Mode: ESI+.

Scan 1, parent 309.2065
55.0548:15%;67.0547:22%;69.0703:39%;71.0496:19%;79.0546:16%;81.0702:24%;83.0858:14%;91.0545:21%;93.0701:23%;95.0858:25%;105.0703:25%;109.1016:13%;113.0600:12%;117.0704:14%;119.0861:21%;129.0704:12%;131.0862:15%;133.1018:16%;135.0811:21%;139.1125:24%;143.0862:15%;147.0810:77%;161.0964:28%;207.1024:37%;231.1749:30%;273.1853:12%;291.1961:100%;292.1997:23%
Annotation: Ion formula C18H29O4+; adduct and structure open. Retention 180 s.
Peak assignments: 55.0548: C4H7+; 67.0547: C5H7+; 69.0703: C5H9+; 71.0496: C4H7O+; 79.0546: C6H7+; 81.0702: C6H9+; 83.0858: C6H11+; 91.0545: C7H7+; 93.0701: C7H9+; 95.0858: C7H11+; 105.0703: C8H9+; 109.1016: C8H13+; 113.0600: C6H9O2+; 117.0704: C9H9+; 119.0861: C9H11+; 129.0704: C10H9+; 131.0862: C10H11+; 133.1018: C10H13+; 135.0811: C9H11O+; 139.1125: C9H15O+; 143.0862: C11H11+; 147.0810: C10H11O+; 161.0964: C11H13O+; 207.1024: C12H15O3+; 231.1749: C16H23O+ loss of C2H6O3; 273.1853: C18H25O2+ loss of 2 H2O; 291.1961: C18H27O3+ loss of H2O

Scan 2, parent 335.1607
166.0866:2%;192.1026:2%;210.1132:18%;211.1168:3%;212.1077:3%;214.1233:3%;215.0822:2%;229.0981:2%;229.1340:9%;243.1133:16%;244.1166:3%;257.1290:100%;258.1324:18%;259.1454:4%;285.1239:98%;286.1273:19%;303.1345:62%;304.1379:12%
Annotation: Ion C17H23N2O5+, likely [M+H]+ of C17H22N2O5; structure open. Retention 181 s.
Peak assignments: 210.1132: C11H16NO3+; 229.1340: C14H17N2O+; 243.1133: C14H15N2O2+ loss of C3H8O3; 257.1290: C15H17N2O2+ loss of C2H6O3; 285.1239: C16H17N2O3+ loss of CH6O2; 303.1345: C16H19N2O4+ loss of CH4O

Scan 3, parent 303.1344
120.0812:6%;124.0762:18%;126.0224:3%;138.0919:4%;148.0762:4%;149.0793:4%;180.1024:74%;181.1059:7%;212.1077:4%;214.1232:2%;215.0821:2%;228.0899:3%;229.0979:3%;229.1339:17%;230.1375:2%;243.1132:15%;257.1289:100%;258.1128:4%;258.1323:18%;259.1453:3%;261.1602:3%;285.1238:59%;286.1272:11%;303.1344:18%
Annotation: Ion formula C16H19N2O4+; adduct and structure open. Retention 181 s.
Peak assignments: 120.0812: C8H10N+; 124.0762: C7H10NO+; 138.0919: C8H12NO+; 180.1024: C10H14NO2+; 229.1339: C14H17N2O+ loss of C2H2O3; 243.1132: C14H15N2O2+ loss of C2H4O2; 257.1289: C15H17N2O2+ loss of CH2O2; 258.1128: C15H16NO3+ loss of CH3NO; 285.1238: C16H17N2O3+ loss of H2O; 303.1344: C16H19N2O4+ precursor

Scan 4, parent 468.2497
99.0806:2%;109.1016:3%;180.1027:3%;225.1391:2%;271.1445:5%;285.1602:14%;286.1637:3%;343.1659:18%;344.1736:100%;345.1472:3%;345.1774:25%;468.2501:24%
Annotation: No confident match or formula. Retention 182 s.

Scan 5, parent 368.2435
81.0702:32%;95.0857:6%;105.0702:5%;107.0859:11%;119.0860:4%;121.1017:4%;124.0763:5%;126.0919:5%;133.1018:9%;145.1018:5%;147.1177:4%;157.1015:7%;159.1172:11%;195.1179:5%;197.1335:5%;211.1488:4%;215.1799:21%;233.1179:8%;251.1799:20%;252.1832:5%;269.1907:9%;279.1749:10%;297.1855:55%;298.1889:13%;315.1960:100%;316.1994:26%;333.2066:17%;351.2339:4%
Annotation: Ion C20H34NO5+, likely [M+NH4]+ of C20H30O5; structure open. Retention 183 s.
Peak assignments: 81.0702: C6H9+; 95.0857: C7H11+; 105.0702: C8H9+; 107.0859: C8H11+; 119.0860: C9H11+; 121.1017: C9H13+; 133.1018: C10H13+; 145.1018: C11H13+; 147.1177: C11H15+; 157.1015: C12H13+; 159.1172: C12H15+; 195.1179: C15H15+; 197.1335: C15H17+; 215.1799: C16H23+; 251.1799: C19H23+; 269.1907: C19H25O+ loss of CH9NO4; 279.1749: C20H23O+ loss of H11NO4; 297.1855: C20H25O2+ loss of H9NO3; 315.1960: C20H27O3+ loss of 2 H2O + NH3; 333.2066: C20H29O4+ loss of H2O + NH3

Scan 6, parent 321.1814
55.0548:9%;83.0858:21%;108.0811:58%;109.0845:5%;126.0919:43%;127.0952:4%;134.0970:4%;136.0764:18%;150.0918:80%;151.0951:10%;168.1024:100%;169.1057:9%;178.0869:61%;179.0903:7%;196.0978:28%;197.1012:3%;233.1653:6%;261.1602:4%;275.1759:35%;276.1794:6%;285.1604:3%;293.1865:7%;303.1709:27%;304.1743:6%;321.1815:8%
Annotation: Ion formula C17H25N2O4+; adduct and structure open. Retention 184 s.
Peak assignments: 55.0548: C4H7+; 83.0858: C6H11+; 108.0811: C7H10N+; 126.0919: C7H12NO+; 134.0970: C9H12N+; 136.0764: C8H10NO+; 150.0918: C9H12NO+; 168.1024: C9H14NO2+; 178.0869: C10H12NO2+; 196.0978: C10H14NO3+; 233.1653: C14H21N2O+ loss of C3H4O3; 275.1759: C16H23N2O2+ loss of CH2O2; 293.1865: C16H25N2O3+ loss of CO; 303.1709: C17H23N2O3+ loss of H2O; 321.1815: C17H25N2O4+ precursor

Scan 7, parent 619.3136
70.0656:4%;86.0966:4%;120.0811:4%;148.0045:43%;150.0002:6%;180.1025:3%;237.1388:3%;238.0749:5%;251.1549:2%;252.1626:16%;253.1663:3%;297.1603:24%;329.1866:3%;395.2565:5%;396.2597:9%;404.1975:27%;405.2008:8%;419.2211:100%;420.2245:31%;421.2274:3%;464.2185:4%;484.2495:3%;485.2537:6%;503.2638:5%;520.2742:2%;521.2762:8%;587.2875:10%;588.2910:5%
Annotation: No confident match or formula. Retention 187 s.

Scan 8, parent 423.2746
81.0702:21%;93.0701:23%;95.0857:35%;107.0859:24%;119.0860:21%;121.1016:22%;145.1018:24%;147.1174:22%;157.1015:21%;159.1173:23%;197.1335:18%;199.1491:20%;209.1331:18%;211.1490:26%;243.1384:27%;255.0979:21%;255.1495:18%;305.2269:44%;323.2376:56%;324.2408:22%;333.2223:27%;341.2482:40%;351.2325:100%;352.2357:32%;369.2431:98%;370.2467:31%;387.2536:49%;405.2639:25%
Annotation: Ion formula C24H39O6+; adduct and structure open. Retention 191 s.
Peak assignments: 81.0702: C6H9+; 93.0701: C7H9+; 95.0857: C7H11+; 107.0859: C8H11+; 119.0860: C9H11+; 121.1016: C9H13+; 145.1018: C11H13+; 147.1174: C11H15+; 157.1015: C12H13+; 159.1173: C12H15+; 197.1335: C15H17+; 199.1491: C15H19+; 209.1331: C16H17+; 211.1490: C16H19+; 305.2269: C23H29+; 323.2376: C23H31O+; 333.2223: C24H29O+ loss of H10O5; 341.2482: C23H33O2+ loss of CH6O4; 351.2325: C24H31O2+ loss of H8O4; 369.2431: C24H33O3+ loss of 3 H2O; 387.2536: C24H35O4+ loss of 2 H2O; 405.2639: C24H37O5+ loss of H2O

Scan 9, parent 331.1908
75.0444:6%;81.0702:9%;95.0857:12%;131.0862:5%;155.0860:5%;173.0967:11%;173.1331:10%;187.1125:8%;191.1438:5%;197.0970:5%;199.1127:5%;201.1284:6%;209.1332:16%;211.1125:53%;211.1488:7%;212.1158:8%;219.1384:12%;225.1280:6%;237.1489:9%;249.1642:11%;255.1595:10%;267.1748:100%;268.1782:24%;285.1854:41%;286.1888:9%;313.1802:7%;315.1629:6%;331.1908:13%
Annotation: Ion formula C20H27O4+; adduct and structure open. Likely class: Prenol lipids. Retention 192 s.
Peak assignments: 75.0444: C3H7O2+; 81.0702: C6H9+; 95.0857: C7H11+; 131.0862: C10H11+; 155.0860: C12H11+; 173.0967: C12H13O+; 173.1331: C13H17+; 187.1125: C13H15O+; 191.1438: C13H19O+; 197.0970: C14H13O+; 199.1127: C14H15O+; 201.1284: C14H17O+; 209.1332: C16H17+; 211.1125: C15H15O+; 211.1488: C16H19+; 219.1384: C14H19O2+; 225.1280: C16H17O+; 237.1489: C14H21O3+ loss of C6H6O; 249.1642: C19H21+ loss of CH6O4; 255.1595: C14H23O4+ loss of C6H4; 267.1748: C19H23O+ loss of CH2O2 + H2O; 285.1854: C19H25O2+ loss of CH2O2; 313.1802: C20H25O3+ loss of H2O; 331.1908: C20H27O4+ precursor

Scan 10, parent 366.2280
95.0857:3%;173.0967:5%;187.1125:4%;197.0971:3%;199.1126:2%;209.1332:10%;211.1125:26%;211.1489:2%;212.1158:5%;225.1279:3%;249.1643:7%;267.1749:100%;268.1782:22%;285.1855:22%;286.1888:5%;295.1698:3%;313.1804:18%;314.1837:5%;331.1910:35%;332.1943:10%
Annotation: Ion C20H32NO5+, likely [M+NH4]+ of C20H28O5; structure open. Likely class: Prenol lipids. Retention 193 s.
Peak assignments: 173.0967: C12H13O+; 187.1125: C13H15O+; 249.1643: C19H21+; 267.1749: C19H23O+ loss of CH9NO4; 285.1855: C19H25O2+ loss of CH7NO3; 313.1804: C20H25O3+ loss of 2 H2O + NH3; 331.1910: C20H27O4+ loss of H2O + NH3

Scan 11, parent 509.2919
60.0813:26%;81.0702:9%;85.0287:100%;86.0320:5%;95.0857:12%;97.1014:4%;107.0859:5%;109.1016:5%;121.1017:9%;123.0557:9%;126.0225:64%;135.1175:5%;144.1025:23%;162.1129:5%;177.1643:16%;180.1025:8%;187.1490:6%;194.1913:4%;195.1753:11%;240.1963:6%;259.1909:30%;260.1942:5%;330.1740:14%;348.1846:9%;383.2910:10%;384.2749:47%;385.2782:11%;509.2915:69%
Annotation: Ion C23H45N2O8S+, likely [M+H]+ of C23H44N2O8S; structure open. Likely class: Fatty Acyls. Retention 193 s.
Candidates for C23H44N2O8S [M+H]+, with the chance of each: C[N+](C)(C)CC(CC(=O)[O-])OC(=O)CCCCCCCCCCCCC(=O)NCCS(=O)(=O)O (in silico), p=22%; not listed, p=78%
Peak assignments: 60.0813: C3H10N+; 81.0702: C6H9+; 85.0287: C4H5O2+; 95.0857: C7H11+; 97.1014: C7H13+; 107.0859: C8H11+; 109.1016: C8H13+; 121.1017: C9H13+; 123.0557: C6H7N2O+; 126.0225: C2H8NO3S+; 135.1175: C10H15+; 144.1025: C7H14NO2+; 162.1129: C7H16NO3+; 177.1643: C13H21+; 180.1025: C10H14NO2+; 187.1490: C14H19+; 195.1753: C13H23O+; 240.1963: C14H26NO2+; 259.1909: C14H27O4+; 330.1740: C16H28NO4S+; 348.1846: C16H30NO5S+; 383.2910: C21H39N2O4+; 384.2749: C21H38NO5+; 509.2915: C23H45N2O8S+ precursor

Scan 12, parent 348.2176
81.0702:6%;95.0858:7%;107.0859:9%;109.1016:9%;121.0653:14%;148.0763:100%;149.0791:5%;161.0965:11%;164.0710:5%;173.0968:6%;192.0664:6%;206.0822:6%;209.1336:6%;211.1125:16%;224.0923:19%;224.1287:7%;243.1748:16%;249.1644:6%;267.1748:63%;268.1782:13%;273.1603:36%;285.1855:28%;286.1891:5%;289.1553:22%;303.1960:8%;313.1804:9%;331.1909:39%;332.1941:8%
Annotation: Ion formula C20H30NO4+; adduct and structure open. Retention 194 s.
Peak assignments: 81.0702: C6H9+; 95.0858: C7H11+; 107.0859: C8H11+; 109.1016: C8H13+; 121.0653: C8H9O+; 161.0965: C11H13O+; 164.0710: C9H10NO2+; 173.0968: C12H13O+; 192.0664: C10H10NO3+; 206.0822: C11H12NO3+; 224.0923: C11H14NO4+; 224.1287: C12H18NO3+; 243.1748: C17H23O+; 249.1644: C19H21+ loss of CH9NO4; 267.1748: C19H23O+ loss of CH7NO3; 285.1855: C19H25O2+ loss of CH5NO2; 303.1960: C19H27O3+ loss of CH3NO; 313.1804: C20H25O3+ loss of H2O + NH3; 331.1909: C20H27O4+ loss of NH3

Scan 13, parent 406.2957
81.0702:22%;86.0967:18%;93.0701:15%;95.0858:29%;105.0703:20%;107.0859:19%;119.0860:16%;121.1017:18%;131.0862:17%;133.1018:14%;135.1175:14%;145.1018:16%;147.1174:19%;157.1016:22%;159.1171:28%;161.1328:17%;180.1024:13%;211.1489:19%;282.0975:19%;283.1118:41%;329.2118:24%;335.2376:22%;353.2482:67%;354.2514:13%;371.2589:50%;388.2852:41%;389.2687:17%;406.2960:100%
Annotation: Ion formula C24H40NO4+; adduct and structure open. Likely class: Steroids and steroid derivatives. Retention 196 s.
Peak assignments: 81.0702: C6H9+; 93.0701: C7H9+; 95.0858: C7H11+; 105.0703: C8H9+; 107.0859: C8H11+; 119.0860: C9H11+; 121.1017: C9H13+; 131.0862: C10H11+; 133.1018: C10H13+; 135.1175: C10H15+; 145.1018: C11H13+; 147.1174: C11H15+; 157.1016: C12H13+; 159.1171: C12H15+; 161.1328: C12H17+; 180.1024: C10H14NO2+; 211.1489: C16H19+; 329.2118: C21H29O3+ loss of C3H11NO; 335.2376: C24H31O+ loss of H9NO3; 353.2482: C24H33O2+ loss of 2 H2O + NH3; 371.2589: C24H35O3+ loss of H2O + NH3; 388.2852: C24H38NO3+ loss of H2O; 389.2687: C24H37O4+ loss of NH3; 406.2960: C24H40NO4+ precursor

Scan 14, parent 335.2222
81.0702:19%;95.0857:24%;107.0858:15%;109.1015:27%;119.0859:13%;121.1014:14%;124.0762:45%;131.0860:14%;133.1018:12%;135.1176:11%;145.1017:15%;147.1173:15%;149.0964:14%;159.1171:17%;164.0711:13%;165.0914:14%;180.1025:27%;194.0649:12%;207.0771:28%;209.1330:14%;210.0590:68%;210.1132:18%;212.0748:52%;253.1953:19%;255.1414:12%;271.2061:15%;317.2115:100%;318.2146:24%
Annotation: Ion C20H31O4+, likely [M+H]+ of C20H30O4; structure open. Retention 198 s.
Candidates for C20H30O4 [M+H]+, with the chance of each: C=C1C(O)C23CCC4C(C)(C(=O)O)CCCC4(C)C2CCC1(O)C3, p=4%; CC1(C(=O)O)CCCC2(C)C3=CCC4CC3(CCC12)CC4(O)CO, p=3%; CC1(C(=O)O)CCCC2(C)C3CCC4(O)CC3(C=C4CO)CCC12, p=3%; not listed, p=90%
Peak assignments: 81.0702: C6H9+; 95.0857: C7H11+; 107.0858: C8H11+; 109.1015: C8H13+; 119.0859: C9H11+; 121.1014: C9H13+; 131.0860: C10H11+; 133.1018: C10H13+; 135.1176: C10H15+; 145.1017: C11H13+; 147.1173: C11H15+; 149.0964: C10H13O+; 159.1171: C12H15+; 165.0914: C10H13O2+; 253.1953: C19H25+ loss of CH6O4; 271.2061: C19H27O+ loss of CH2O2 + H2O; 317.2115: C20H29O3+ loss of H2O

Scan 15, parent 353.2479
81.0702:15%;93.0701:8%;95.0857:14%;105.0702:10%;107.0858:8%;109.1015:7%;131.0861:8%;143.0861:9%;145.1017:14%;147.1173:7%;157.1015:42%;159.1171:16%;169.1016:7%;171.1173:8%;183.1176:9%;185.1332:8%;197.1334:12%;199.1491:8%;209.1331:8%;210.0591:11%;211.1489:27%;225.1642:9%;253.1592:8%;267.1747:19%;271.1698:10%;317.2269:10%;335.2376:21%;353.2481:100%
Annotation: Ion formula C24H33O2+; adduct and structure open. May be an in-source fragment. Retention 201 s.
Peak assignments: 81.0702: C6H9+; 93.0701: C7H9+; 95.0857: C7H11+; 105.0702: C8H9+; 107.0858: C8H11+; 109.1015: C8H13+; 131.0861: C10H11+; 143.0861: C11H11+; 145.1017: C11H13+; 147.1173: C11H15+; 157.1015: C12H13+; 159.1171: C12H15+; 169.1016: C13H13+; 171.1173: C13H15+; 183.1176: C14H15+; 185.1332: C14H17+; 197.1334: C15H17+; 199.1491: C15H19+; 209.1331: C16H17+; 211.1489: C16H19+; 225.1642: C17H21+; 253.1592: C18H21O+; 267.1747: C19H23O+ loss of C5H10O; 271.1698: C18H23O2+ loss of C6H10; 317.2269: C24H29+ loss of 2 H2O; 335.2376: C24H31O+ loss of H2O; 353.2481: C24H33O2+ precursor

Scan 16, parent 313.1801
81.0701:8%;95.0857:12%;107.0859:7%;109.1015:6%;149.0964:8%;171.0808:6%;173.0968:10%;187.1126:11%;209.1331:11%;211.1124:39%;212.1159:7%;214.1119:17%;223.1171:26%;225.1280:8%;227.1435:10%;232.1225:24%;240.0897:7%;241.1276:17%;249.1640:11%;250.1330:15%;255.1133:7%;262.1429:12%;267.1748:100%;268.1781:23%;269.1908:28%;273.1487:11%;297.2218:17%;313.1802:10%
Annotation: Ion formula C20H25O3+; adduct and structure open. Retention 202 s.
Peak assignments: 81.0701: C6H9+; 95.0857: C7H11+; 107.0859: C8H11+; 109.1015: C8H13+; 149.0964: C10H13O+; 171.0808: C12H11O+; 173.0968: C12H13O+; 187.1126: C13H15O+; 209.1331: C16H17+; 211.1124: C15H15O+; 225.1280: C16H17O+ loss of C4H8O2; 227.1435: C16H19O+ loss of C4H6O2; 249.1640: C19H21+ loss of CH2O2 + H2O; 267.1748: C19H23O+ loss of CH2O2; 269.1908: C19H25O+ loss of CO2; 273.1487: C17H21O3+ loss of C3H4; 313.1802: C20H25O3+ precursor

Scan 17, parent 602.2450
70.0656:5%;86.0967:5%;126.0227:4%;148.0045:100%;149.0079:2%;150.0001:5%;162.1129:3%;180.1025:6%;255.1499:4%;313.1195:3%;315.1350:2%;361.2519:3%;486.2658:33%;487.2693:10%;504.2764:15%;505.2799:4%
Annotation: taurodeoxycholic acid 3-sulfate, CC(CCC(=O)NCCS(=O)(=O)O)C1CCC2C3CCC4CC(OS(=O)(=O)O)CCC4(C)C3CC(O)C12C or a close isomer (C26H45NO9S2, [M+Na]+). Likely class: Steroids and steroid derivatives. Retention 206 s.
Candidates for C26H45NO9S2 [M+Na]+, with the chance of each: taurodeoxycholic acid 3-sulfate, CC(CCC(=O)NCCS(=O)(=O)O)C1CCC2C3CCC4CC(OS(=O)(=O)O)CCC4(C)C3CC(O)C12C, p=34%; Taurochenodeoxycholic acid 3-sulfate, CC(CCC(=O)NCCS(=O)(=O)O)C1CCC2C3C(O)CC4CC(OS(=O)(=O)O)CCC4(C)C3CCC12C, p=8%; Taurochenodeoxycholic acid 7-sulfate, CC(CCC(=O)NCCS(=O)(=O)O)C1CCC2C3C(OS(=O)(=O)O)CC4CC(O)CCC4(C)C3CCC12C, p=5%; not listed, p=53%
Peak assignments: 70.0656: C4H8N+; 86.0967: C5H12N+; 126.0227: C2H8NO3S+; 148.0045: C2H7NNaO3S+; 180.1025: C10H14NO2+; 486.2658: C25H42O7S+•; 504.2764: C26H43NNaO5S+ loss of H2O4S

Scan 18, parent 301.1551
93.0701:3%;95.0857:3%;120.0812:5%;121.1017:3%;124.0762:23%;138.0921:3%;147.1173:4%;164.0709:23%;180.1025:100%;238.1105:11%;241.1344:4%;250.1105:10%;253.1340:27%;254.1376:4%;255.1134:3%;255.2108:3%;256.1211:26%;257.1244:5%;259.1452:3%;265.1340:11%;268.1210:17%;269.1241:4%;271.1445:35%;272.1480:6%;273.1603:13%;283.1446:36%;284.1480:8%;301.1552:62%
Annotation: Ion C17H21N2O3+, likely [M+H]+ of C17H20N2O3; structure open. Retention 208 s.
Candidates for C17H20N2O3 [M+H]+, with the chance of each: CCc1c(C2COCc3c2[nH]c(C=O)c3C)[nH]c(C=O)c1C, p=7%; C=CC1=C(C)C(=O)NC1=Cc1[nH]c(C)c(CCC(=O)O)c1C, p=7%; not listed, p=86%
Peak assignments: 120.0812: C8H10N+; 124.0762: C7H10NO+; 147.1173: C11H15+; 164.0709: C9H10NO2+; 180.1025: C10H14NO2+; 238.1105: C15H14N2O+•; 250.1105: C16H14N2O+•; 253.1340: C16H17N2O+ loss of CH4O2; 256.1211: C15H16N2O2+•; 265.1340: C17H17N2O+ loss of 2 H2O; 268.1210: C16H16N2O2+•; 271.1445: C16H19N2O2+ loss of CH2O; 273.1603: C16H21N2O2+ loss of CO; 283.1446: C17H19N2O2+ loss of H2O; 301.1552: C17H21N2O3+ precursor

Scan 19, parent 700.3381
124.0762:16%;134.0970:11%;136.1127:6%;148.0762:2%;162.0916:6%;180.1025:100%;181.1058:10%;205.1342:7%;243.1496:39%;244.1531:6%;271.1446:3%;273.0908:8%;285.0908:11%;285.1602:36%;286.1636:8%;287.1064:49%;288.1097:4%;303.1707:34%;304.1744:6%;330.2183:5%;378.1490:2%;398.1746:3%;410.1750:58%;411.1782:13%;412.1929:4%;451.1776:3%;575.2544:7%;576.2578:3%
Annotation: Ion C35H50N5O8S+, likely [M+H]+ of C35H49N5O8S; structure open. Likely class: Tetrapyrroles and derivatives. Retention 209 s.
Candidates for C35H49N5O8S [M+H]+, with the chance of each: CCC1=C(C)C(Cc2[nH]c(Cc3[nH]c(CC4NC(=O)C(C)=C4CC)c(C)c3CCC(=O)O)c(CCC(=O)NCCS(=O)(=O)O)c2C)NC1=O (in silico), p=6%; CCC1=C(C)C(Cc2[nH]c(Cc3[nH]c(CC4NC(=O)C(C)=C4CC)c(C)c3CCC(=O)NCCS(=O)(=O)O)c(CCC(=O)O)c2C)NC1=O (in silico), p=5%; not listed, p=89%
Peak assignments: 124.0762: C7H10NO+; 134.0970: C9H12N+; 136.1127: C9H14N+; 162.0916: C10H12NO+; 180.1025: C10H14NO2+; 205.1342: C12H17N2O+; 243.1496: C15H19N2O+; 303.1707: C17H23N2O3+; 330.2183: C19H28N3O2+; 410.1750: C19H28N3O5S+; 575.2544: C28H39N4O7S+

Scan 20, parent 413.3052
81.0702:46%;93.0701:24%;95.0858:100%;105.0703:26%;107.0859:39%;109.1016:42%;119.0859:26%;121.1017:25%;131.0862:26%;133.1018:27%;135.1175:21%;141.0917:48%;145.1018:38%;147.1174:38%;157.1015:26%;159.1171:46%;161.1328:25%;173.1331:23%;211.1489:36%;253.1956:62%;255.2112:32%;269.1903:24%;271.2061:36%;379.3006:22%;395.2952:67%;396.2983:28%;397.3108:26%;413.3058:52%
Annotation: Ion formula C27H41O3+; adduct and structure open. Likely class: Steroids and steroid derivatives. Retention 210 s.
Peak assignments: 81.0702: C6H9+; 93.0701: C7H9+; 95.0858: C7H11+; 105.0703: C8H9+; 107.0859: C8H11+; 109.1016: C8H13+; 119.0859: C9H11+; 121.1017: C9H13+; 131.0862: C10H11+; 133.1018: C10H13+; 135.1175: C10H15+; 141.0917: C8H13O2+; 145.1018: C11H13+; 147.1174: C11H15+; 157.1015: C12H13+; 159.1171: C12H15+; 161.1328: C12H17+; 173.1331: C13H17+; 211.1489: C16H19+; 253.1956: C19H25+; 255.2112: C19H27+; 269.1903: C19H25O+; 271.2061: C19H27O+; 395.2952: C27H39O2+ loss of H2O; 413.3058: C27H41O3+ precursor

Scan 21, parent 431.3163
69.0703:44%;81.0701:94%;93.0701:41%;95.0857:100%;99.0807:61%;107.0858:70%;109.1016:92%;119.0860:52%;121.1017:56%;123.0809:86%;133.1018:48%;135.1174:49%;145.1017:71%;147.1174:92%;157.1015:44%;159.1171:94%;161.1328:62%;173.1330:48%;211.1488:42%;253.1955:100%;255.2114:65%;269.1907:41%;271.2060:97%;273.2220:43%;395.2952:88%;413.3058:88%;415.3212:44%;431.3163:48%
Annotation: Ion formula C27H43O4+; adduct and structure open. Retention 210 s.
Peak assignments: 69.0703: C5H9+; 81.0701: C6H9+; 93.0701: C7H9+; 95.0857: C7H11+; 99.0807: C6H11O+; 107.0858: C8H11+; 109.1016: C8H13+; 119.0860: C9H11+; 121.1017: C9H13+; 123.0809: C8H11O+; 133.1018: C10H13+; 135.1174: C10H15+; 145.1017: C11H13+; 147.1174: C11H15+; 157.1015: C12H13+; 159.1171: C12H15+; 161.1328: C12H17+; 173.1330: C13H17+; 211.1488: C16H19+; 253.1955: C19H25+; 255.2114: C19H27+; 269.1907: C19H25O+; 271.2060: C19H27O+; 273.2220: C19H29O+; 395.2952: C27H39O2+ loss of 2 H2O; 413.3058: C27H41O3+ loss of H2O; 431.3163: C27H43O4+ precursor

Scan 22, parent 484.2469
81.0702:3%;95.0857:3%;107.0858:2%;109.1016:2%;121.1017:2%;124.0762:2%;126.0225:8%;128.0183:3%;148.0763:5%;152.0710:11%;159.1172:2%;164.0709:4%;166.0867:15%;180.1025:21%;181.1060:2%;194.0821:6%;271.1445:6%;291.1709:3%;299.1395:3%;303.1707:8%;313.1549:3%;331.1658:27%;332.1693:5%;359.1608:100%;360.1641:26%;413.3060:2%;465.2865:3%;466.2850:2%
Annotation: Ion C26H34N3O6+, likely [M+H]+ of C26H33N3O6; structure open. Likely class: Tetrapyrroles and derivatives. Retention 213 s.
Peak assignments: 148.0763: C9H10NO+; 152.0710: C8H10NO2+; 166.0867: C9H12NO2+; 180.1025: C10H14NO2+; 194.0821: C10H12NO3+; 271.1445: C16H19N2O2+; 303.1707: C17H23N2O3+; 331.1658: C18H23N2O4+; 359.1608: C19H23N2O5+

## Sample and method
Sample origin: Mus musculus
Acquired on: Q-Exactive
Material: feces
Title: assorted dataset
